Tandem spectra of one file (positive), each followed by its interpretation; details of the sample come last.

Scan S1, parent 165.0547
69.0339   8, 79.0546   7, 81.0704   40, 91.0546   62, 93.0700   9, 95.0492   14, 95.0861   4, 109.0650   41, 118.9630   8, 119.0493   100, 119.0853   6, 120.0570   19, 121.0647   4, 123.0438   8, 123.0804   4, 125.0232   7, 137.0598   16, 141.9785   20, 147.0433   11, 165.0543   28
Ion formula C9H9O3+; adduct and structure open. (p = 1.00). RT 2.7 min.
Peaks:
  165.0543 precursor
  137.0598 C8H9O2+
  125.0232 C6H5O3+
  123.0438 C7H7O2+
  120.0570 C8H8O+•
  119.0493 C8H7O+
  109.0650 C7H9O+
  95.0492 C6H7O+
  93.0700 C7H9+
  91.0546 C7H7+
  81.0704 C6H9+
  79.0546 C6H7+
  69.0339 C4H5O+

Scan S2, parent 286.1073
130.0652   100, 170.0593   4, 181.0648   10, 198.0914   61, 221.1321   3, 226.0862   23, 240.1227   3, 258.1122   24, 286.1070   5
Ion formula C16H16NO4+; adduct and structure open. (p = 1.00). RT 2.7 min.
Peaks:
  286.1070 precursor
  258.1122 C15H16NO3+
  226.0862 C14H12NO2+
  198.0914 C13H12NO+
  181.0648 C13H9O+
  130.0652 C9H8N+

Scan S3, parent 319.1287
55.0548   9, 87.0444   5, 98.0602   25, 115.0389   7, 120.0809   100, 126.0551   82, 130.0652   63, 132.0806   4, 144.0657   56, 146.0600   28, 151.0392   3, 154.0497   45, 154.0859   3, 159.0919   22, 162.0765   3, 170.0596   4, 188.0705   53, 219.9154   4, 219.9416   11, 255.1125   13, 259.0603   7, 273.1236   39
C16H19N2O5+; most likely C16H18N2O5 as [M+H]+. No structure assigned. (p = 0.94). RT 2.7 min.
Peaks:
  273.1236 C15H17N2O3+
  259.0603 C14H11O5+
  255.1125 C15H15N2O2+
  188.0705 C11H10NO2+
  170.0596 C11H8NO+
  159.0919 C10H11N2+
  154.0497 C7H8NO3+
  146.0600 C9H8NO+
  144.0657 C6H10NO3+
  132.0806 C9H10N+
  130.0652 C9H8N+
  126.0551 C6H8NO2+
  120.0809 C8H10N+
  115.0389 C5H7O3+
  98.0602 C5H8NO+
  87.0444 C4H7O2+
  55.0548 C4H7+

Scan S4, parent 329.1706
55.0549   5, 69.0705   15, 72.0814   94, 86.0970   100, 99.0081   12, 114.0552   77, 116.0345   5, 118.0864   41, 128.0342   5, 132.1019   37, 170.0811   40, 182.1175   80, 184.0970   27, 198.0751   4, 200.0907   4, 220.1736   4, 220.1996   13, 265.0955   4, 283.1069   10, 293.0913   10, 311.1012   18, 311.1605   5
C15H25N2O6+; most likely C15H24N2O6 as [M+H]+. No structure assigned. Class: Carboxylic acids and derivatives. (p = 0.96). RT 2.7 min.
Peaks:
  311.1605 C15H23N2O5+
  184.0970 C9H14NO3+
  182.1175 C10H16NO2+
  170.0811 C8H12NO3+
  132.1019 C6H14NO2+
  128.0342 C5H6NO3+
  118.0864 C5H12NO2+
  116.0345 C4H6NO3+
  114.0552 C5H8NO2+
  99.0081 C4H3O3+
  86.0970 C5H12N+
  72.0814 C4H10N+
  69.0705 C5H9+
  55.0549 C4H7+

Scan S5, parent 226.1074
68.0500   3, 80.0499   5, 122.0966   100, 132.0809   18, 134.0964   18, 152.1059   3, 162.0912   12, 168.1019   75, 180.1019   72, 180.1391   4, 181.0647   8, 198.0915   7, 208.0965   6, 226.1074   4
C11H16NO4+; most likely C11H15NO4 as [M+H]+. No structure assigned. (p = 0.98). RT 2.7 min.
Peaks:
  226.1074 precursor
  208.0965 C11H14NO3+
  180.1019 C10H14NO2+
  168.1019 C9H14NO2+
  162.0912 C10H12NO+
  134.0964 C9H12N+
  132.0809 C9H10N+
  122.0966 C8H12N+
  80.0499 C5H6N+

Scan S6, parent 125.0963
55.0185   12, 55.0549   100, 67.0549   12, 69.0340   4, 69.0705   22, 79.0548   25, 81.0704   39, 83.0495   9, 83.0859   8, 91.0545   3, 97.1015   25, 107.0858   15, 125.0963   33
Ion formula C8H13O+; adduct and structure open. (p = 1.00). RT 2.7 min.
Peaks:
  125.0963 precursor
  107.0858 C8H11+
  97.1015 C7H13+
  83.0859 C6H11+
  83.0495 C5H7O+
  81.0704 C6H9+
  79.0548 C6H7+
  69.0705 C5H9+
  69.0340 C4H5O+
  67.0549 C5H7+
  55.0549 C4H7+
  55.0185 C3H3O+

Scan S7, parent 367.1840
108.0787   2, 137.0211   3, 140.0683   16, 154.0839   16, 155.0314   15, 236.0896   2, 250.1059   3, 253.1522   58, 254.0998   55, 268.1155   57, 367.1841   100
C16H28N2NaO6+; most likely C16H28N2O6 as [M+Na]+. No structure assigned. (p = 0.99). RT 2.7 min.
Peaks:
  367.1841 precursor
  268.1155 C11H19NNaO5+
  254.0998 C10H17NNaO5+
  253.1522 C11H22N2NaO3+
  250.1059 C11H17NNaO4+
  155.0314 C5H8NaO4+
  154.0839 C6H13NNaO2+
  140.0683 C5H11NNaO2+
  137.0211 C5H6NaO3+
Possible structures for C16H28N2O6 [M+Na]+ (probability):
  CC(C)CC(NC(=O)CCCC(=O)O)C(=O)NC(C(=O)O)C(C)C (in silico), p=7%
  CC(C)CC(NC(=O)C(NC(=O)CCCC(=O)O)C(C)C)C(=O)O (in silico), p=3%
  other, p=90%

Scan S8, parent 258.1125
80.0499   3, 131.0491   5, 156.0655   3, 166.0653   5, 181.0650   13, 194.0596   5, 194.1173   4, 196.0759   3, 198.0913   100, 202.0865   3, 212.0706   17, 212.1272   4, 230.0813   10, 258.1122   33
Ion formula C15H16NO3+; adduct and structure open. (p = 0.98). RT 2.7 min.
Peaks:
  258.1122 precursor
  230.0813 C13H12NO3+
  212.0706 C13H10NO2+
  198.0913 C13H12NO+
  194.0596 C13H8NO+
  181.0650 C13H9O+
  166.0653 C12H8N+
  131.0491 C9H7O+

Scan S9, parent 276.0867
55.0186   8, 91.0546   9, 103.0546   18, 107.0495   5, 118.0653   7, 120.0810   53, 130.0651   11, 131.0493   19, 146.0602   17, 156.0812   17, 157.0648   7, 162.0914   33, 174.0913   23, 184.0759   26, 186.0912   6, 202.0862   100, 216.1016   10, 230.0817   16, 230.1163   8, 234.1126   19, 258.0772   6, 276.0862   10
Ion formula C14H14NO5+; adduct and structure open. (p = 1.00). RT 2.8 min.
Peaks:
  276.0862 precursor
  258.0772 C14H12NO4+
  230.0817 C13H12NO3+
  202.0862 C12H12NO2+
  186.0912 C12H12NO+
  184.0759 C12H10NO+
  174.0913 C11H12NO+
  162.0914 C10H12NO+
  157.0648 C11H9O+
  156.0812 C11H10N+
  146.0602 C9H8NO+
  131.0493 C9H7O+
  130.0651 C9H8N+
  120.0810 C8H10N+
  118.0653 C8H8N+
  107.0495 C7H7O+
  103.0546 C8H7+
  91.0546 C7H7+
  55.0186 C3H3O+

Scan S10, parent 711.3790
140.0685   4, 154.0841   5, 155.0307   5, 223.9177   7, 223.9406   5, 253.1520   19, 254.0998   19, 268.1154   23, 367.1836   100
C32H56N4NaO12+; most likely C16H28N2O6 as [2M+Na]+. No structure assigned. This ion alone may not settle the call. (p = 0.92). RT 2.8 min.
Peaks:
  155.0307 C2H7N2O6+
  154.0841 C6H13NNaO2+
  140.0685 C5H11NNaO2+

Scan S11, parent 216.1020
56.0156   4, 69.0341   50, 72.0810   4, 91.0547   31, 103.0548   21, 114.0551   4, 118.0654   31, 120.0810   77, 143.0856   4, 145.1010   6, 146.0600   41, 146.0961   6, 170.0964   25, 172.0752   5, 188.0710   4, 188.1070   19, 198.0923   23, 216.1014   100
Ion formula C13H14NO2+; adduct and structure open. (p = 1.00). RT 2.8 min.
Peaks:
  216.1014 precursor
  198.0923 C13H12NO+
  188.1070 C12H14NO+
  188.0710 C11H10NO2+
  172.0752 C11H10NO+
  170.0964 C12H12N+
  146.0961 C10H12N+
  146.0600 C9H8NO+
  145.1010 C11H13+
  143.0856 C11H11+
  120.0810 C8H10N+
  118.0654 C8H8N+
  114.0551 C5H8NO2+
  103.0548 C8H7+
  91.0547 C7H7+
  69.0341 C4H5O+

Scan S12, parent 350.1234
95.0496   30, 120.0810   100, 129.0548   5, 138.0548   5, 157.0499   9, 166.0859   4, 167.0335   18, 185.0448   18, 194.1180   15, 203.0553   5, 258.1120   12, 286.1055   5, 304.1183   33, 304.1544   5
C17H20NO7+; most likely C17H19NO7 as [M+H]+. No structure assigned. (p = 0.89). RT 2.8 min.
Peaks:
  304.1183 C16H18NO5+
  203.0553 C8H11O6+
  194.1180 C11H16NO2+
  185.0448 C8H9O5+
  167.0335 C8H7O4+
  166.0859 C9H12NO2+
  157.0499 C7H9O4+
  138.0548 C7H8NO2+
  129.0548 C6H9O3+
  120.0810 C8H10N+
  95.0496 C6H7O+

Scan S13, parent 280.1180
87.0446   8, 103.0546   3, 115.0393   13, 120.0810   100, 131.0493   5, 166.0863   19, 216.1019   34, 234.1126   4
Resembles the [M+H]+ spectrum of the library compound (CCC(=O)NC(Cc1ccccc1)C(=O)O, m/z 222.1125); the precursor differs by +C2H2O2. Formula C14H17NO5, [M+H]+. The link is tentative. RT 2.8 min.
Peaks:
  234.1126 C13H16NO3+
  166.0863 C9H12NO2+
  131.0493 C9H7O+
  120.0810 C8H10N+
  115.0393 C5H7O3+
  103.0546 C8H7+

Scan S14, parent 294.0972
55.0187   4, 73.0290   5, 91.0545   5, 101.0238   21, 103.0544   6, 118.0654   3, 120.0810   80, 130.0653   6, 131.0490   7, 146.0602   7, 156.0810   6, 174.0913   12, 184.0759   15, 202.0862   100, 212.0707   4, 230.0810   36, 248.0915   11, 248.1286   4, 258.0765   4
C14H16NO6+; most likely C14H15NO6 as [M+H]+. No structure assigned. (p = 1.00). RT 2.8 min.
Peaks:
  258.0765 C14H12NO4+
  248.0915 C13H14NO4+
  230.0810 C13H12NO3+
  202.0862 C12H12NO2+
  184.0759 C12H10NO+
  174.0913 C11H12NO+
  156.0810 C11H10N+
  146.0602 C9H8NO+
  131.0490 C9H7O+
  130.0653 C9H8N+
  120.0810 C8H10N+
  103.0544 C8H7+
  101.0238 C4H5O3+
  91.0545 C7H7+
  73.0290 C3H5O2+
  55.0187 C3H3O+
Possible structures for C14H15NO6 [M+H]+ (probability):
  O=C(O)CCC(=O)C(=O)NC(Cc1ccccc1)C(=O)O (in silico), p=19%
  O=C(CCC(=O)C(=O)O)NC(Cc1ccccc1)C(=O)O (in silico), p=3%
  other, p=78%

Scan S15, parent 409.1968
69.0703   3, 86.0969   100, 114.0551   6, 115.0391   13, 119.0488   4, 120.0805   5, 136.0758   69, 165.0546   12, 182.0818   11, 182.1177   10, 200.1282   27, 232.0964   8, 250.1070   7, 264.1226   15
C20H29N2O7+; most likely C20H28N2O7 as [M+H]+. No structure assigned. Class: Carboxylic acids and derivatives. (p = 0.98). RT 2.8 min.
Peaks:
  250.1070 C13H16NO4+
  200.1282 C10H18NO3+
  182.1177 C10H16NO2+
  182.0818 C9H12NO3+
  165.0546 C9H9O3+
  136.0758 C8H10NO+
  120.0805 C8H10N+
  119.0488 C8H7O+
  115.0391 C5H7O3+
  114.0551 C5H8NO2+
  86.0969 C5H12N+

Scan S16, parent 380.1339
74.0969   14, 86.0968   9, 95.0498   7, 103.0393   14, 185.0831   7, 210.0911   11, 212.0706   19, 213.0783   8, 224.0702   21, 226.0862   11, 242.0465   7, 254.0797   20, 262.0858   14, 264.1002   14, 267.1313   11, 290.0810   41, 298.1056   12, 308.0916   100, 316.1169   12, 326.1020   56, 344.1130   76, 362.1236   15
Ion C18H22NO8+; neutral C18H21NO8, RDBE 9; structure open. RT 2.8 min.
Peaks:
  362.1236 C18H20NO7+
  344.1130 C18H18NO6+
  326.1020 C18H16NO5+
  316.1169 C14H20O8+•
  308.0916 C18H14NO4+
  298.1056 C14H18O7+•
  290.0810 C18H12NO3+
  264.1002 C14H16O5+•
  254.0797 C12H14O6+•
  226.0862 C14H12NO2+
  212.0706 C13H10NO2+
  210.0911 C14H12NO+
  103.0393 C4H7O3+
  95.0498 C6H7O+
  86.0968 C5H12N+
  74.0969 C4H12N+

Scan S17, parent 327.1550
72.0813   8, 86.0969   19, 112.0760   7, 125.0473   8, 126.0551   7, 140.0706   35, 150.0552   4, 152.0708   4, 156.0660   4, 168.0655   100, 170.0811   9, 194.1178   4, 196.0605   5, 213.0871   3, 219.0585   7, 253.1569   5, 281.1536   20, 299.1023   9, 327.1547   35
C15H23N2O6+; most likely C15H22N2O6 as [M+H]+. No structure assigned. (p = 0.94). RT 2.8 min.
Peaks:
  327.1547 precursor
  196.0605 C9H10NO4+
  194.1178 C11H16NO2+
  170.0811 C8H12NO3+
  168.0655 C8H10NO3+
  156.0660 C7H10NO3+
  150.0552 C8H8NO2+
  140.0706 C7H10NO2+
  126.0551 C6H8NO2+
  112.0760 C6H10NO+
  86.0969 C5H12N+
  72.0813 C4H10N+

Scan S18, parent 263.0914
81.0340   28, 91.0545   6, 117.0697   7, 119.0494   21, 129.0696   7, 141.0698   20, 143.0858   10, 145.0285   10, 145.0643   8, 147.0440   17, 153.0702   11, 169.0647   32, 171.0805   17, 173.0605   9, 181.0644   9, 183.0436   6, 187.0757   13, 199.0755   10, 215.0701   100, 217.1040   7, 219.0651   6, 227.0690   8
Ion formula C14H15O5+; adduct and structure open. (p = 1.00). RT 2.8 min.
Peaks:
  219.0651 C12H11O4+
  215.0701 C13H11O3+
  199.0755 C13H11O2+
  187.0757 C12H11O2+
  183.0436 C12H7O2+
  181.0644 C13H9O+
  173.0605 C11H9O2+
  171.0805 C12H11O+
  169.0647 C12H9O+
  153.0702 C12H9+
  147.0440 C9H7O2+
  145.0643 C10H9O+
  145.0285 C9H5O2+
  143.0858 C11H11+
  141.0698 C11H9+
  129.0696 C10H9+
  119.0494 C8H7O+
  117.0697 C9H9+
  91.0545 C7H7+
  81.0340 C5H5O+

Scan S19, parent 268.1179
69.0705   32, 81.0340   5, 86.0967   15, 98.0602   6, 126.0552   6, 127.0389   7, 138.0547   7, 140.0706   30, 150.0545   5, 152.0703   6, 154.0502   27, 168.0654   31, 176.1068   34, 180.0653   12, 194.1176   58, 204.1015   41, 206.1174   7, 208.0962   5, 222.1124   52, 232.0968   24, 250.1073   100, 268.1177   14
Ion formula C13H18NO5+; adduct and structure open. May be an in-source fragment. (p = 1.00). RT 2.8 min.
Peaks:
  268.1177 precursor
  250.1073 C13H16NO4+
  232.0968 C13H14NO3+
  222.1124 C12H16NO3+
  206.1174 C12H16NO2+
  204.1015 C12H14NO2+
  194.1176 C11H16NO2+
  180.0653 C9H10NO3+
  176.1068 C11H14NO+
  168.0654 C8H10NO3+
  154.0502 C7H8NO3+
  152.0703 C8H10NO2+
  150.0545 C8H8NO2+
  140.0706 C7H10NO2+
  138.0547 C7H8NO2+
  127.0389 C6H7O3+
  126.0552 C6H8NO2+
  98.0602 C5H8NO+
  86.0967 C5H12N+
  81.0340 C5H5O+
  69.0705 C5H9+

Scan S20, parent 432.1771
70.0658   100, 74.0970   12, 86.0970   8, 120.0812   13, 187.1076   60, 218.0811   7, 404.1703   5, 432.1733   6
C21H26N3O7+; most likely C21H25N3O7 as [M+H]+. No structure assigned. (p = 0.98). RT 2.8 min.
Peaks:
  432.1733 precursor
  218.0811 C12H12NO3+
  187.1076 C8H15N2O3+
  120.0812 C8H10N+
  86.0970 C5H12N+
  74.0970 C4H12N+
  70.0658 C4H8N+
Possible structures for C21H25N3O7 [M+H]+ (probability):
  CC(NC(=O)C1CCCN1C(=O)C(Cc1ccccc1)NC(=O)C=CC(=O)O)C(=O)O (in silico), p=10%
  other, p=90%

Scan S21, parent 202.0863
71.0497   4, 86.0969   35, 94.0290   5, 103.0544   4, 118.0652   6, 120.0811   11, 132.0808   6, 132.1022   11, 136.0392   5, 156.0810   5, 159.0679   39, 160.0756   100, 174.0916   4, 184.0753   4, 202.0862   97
Ion formula C12H12NO2+; adduct and structure open. (p = 0.99). RT 2.8 min.
Peaks:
  202.0862 precursor
  174.0916 C11H12NO+
  160.0756 C10H10NO+
  159.0679 C10H9NO+•
  156.0810 C11H10N+
  136.0392 C7H6NO2+
  132.0808 C9H10N+
  120.0811 C8H10N+
  118.0652 C8H8N+
  103.0544 C8H7+
  94.0290 C5H4NO+
  71.0497 C4H7O+

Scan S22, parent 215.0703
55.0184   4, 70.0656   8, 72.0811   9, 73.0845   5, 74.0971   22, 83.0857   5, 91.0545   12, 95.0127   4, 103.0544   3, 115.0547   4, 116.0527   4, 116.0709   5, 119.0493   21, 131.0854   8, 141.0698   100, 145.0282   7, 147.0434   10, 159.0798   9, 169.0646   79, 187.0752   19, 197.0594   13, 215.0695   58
Ion formula C13H11O3+; adduct and structure open. (p = 1.00) May be an in-source fragment of S18. RT 2.8 min.
Peaks:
  215.0695 precursor
  197.0594 C13H9O2+
  187.0752 C12H11O2+
  169.0646 C12H9O+
  159.0798 C11H11O+
  147.0434 C9H7O2+
  145.0282 C9H5O2+
  141.0698 C11H9+
  131.0854 C10H11+
  119.0493 C8H7O+
  95.0127 C5H3O2+
  91.0545 C7H7+
  55.0184 C3H3O+

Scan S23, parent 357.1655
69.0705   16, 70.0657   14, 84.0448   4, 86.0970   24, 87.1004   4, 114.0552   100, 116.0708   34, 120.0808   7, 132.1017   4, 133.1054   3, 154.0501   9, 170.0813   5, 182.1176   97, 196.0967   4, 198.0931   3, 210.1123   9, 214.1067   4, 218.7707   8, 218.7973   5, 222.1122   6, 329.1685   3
C16H25N2O7+; most likely C16H24N2O7 as [M+H]+. No structure assigned. (p = 0.96). RT 2.8 min.
Peaks:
  222.1122 C12H16NO3+
  210.1123 C11H16NO3+
  196.0967 C10H14NO3+
  182.1176 C10H16NO2+
  170.0813 C8H12NO3+
  154.0501 C7H8NO3+
  132.1017 C6H14NO2+
  120.0808 C8H10N+
  116.0708 C5H10NO2+
  114.0552 C5H8NO2+
  86.0970 C5H12N+
  84.0448 C4H6NO+
  70.0657 C4H8N+
  69.0705 C5H9+

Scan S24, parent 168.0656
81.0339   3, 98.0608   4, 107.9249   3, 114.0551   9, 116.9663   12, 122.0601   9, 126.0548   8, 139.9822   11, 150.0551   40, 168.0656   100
Ion formula C8H10NO3+; adduct and structure open. (p = 1.00). RT 2.8 min.
Peaks:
  168.0656 precursor
  150.0551 C8H8NO2+
  126.0548 C6H8NO2+
  122.0601 C7H8NO+
  114.0551 C5H8NO2+
  98.0608 C5H8NO+
  81.0339 C5H5O+

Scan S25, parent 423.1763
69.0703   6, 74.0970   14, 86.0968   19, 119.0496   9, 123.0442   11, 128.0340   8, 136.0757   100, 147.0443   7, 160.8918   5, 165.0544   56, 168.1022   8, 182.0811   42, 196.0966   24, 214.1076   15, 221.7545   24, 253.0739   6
C20H27N2O8+; most likely C20H26N2O8 as [M+H]+. No structure assigned. Class: Carboxylic acids and derivatives. (p = 0.98). RT 2.9 min.
Peaks:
  214.1076 C10H16NO4+
  196.0966 C10H14NO3+
  182.0811 C9H12NO3+
  168.1022 C9H14NO2+
  165.0544 C9H9O3+
  147.0443 C9H7O2+
  136.0757 C8H10NO+
  128.0340 C5H6NO3+
  123.0442 C7H7O2+
  119.0496 C8H7O+
  86.0968 C5H12N+
  74.0970 C4H12N+
  69.0703 C5H9+

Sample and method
Listed for the study as a whole: Botrytis cinerea, Bacillus subtilis
Instrument: Q Exactive HF
Study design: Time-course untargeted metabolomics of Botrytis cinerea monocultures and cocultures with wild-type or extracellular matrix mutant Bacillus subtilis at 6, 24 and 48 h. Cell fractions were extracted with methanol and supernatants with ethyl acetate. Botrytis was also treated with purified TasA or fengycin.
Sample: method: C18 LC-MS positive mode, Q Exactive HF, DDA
Study: Botrytis-Bacillus - Interaction
Keywords: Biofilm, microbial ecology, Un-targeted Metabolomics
